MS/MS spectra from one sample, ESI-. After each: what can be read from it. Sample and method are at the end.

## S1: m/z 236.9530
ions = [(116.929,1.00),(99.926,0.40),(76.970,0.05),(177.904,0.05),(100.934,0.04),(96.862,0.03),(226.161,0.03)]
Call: No annotation. Observed at 992 s. CE 77.

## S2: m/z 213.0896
ions = [(171.068,1.00,"C9H7N4- loss of CH2N2"),(186.080,0.42),(66.010,0.37),(191.950,0.32),(65.015,0.30,"C3HN2- loss of C7H8N4"),(171.951,0.27)]
Call: Composition C10H9N6-; not identified further. (p = 0.90). Observed at 1189 s. CE 77.

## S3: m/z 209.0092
ions = [(121.030,1.00,"C7H5O2- loss of C2O4"),(165.020,0.14,"C8H5O4- loss of CO2"),(76.970,0.10),(50.929,0.08)]
Call: Ion C9H5O6-, likely [M-H]- of C9H6O6; structure open. (p = 0.98). Observed at 968 s. CE 77.
Candidates for C9H6O6 [M-H]-, with the chance of each: Trimesic acid, O=C(O)c1cc(C(=O)O)cc(C(=O)O)c1 (41%); 1,2,4-Benzenetricarboxylic acid, O=C(O)c1ccc(C(=O)O)c(C(=O)O)c1 (18%); Hemimellitic acid, O=C(O)c1cccc(C(=O)O)c1C(=O)O (8%); none of these (33%)

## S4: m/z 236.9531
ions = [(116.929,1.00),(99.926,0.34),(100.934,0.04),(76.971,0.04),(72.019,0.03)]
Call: Unassigned. Observed at 1038 s. CE 77.

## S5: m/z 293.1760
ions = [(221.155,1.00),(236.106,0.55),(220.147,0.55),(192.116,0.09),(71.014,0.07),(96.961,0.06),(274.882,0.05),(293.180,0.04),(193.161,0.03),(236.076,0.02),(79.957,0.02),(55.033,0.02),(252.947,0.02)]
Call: No confident match or formula. Observed at 1185 s. CE 77.

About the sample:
Organism: Escherichia coli
Instrument: Thermo Orbitrap Exploris 240
This injection: strain: clinical isolate; material: bacterial cell pellet; treatment: untreated growth control; time: 0 h
Data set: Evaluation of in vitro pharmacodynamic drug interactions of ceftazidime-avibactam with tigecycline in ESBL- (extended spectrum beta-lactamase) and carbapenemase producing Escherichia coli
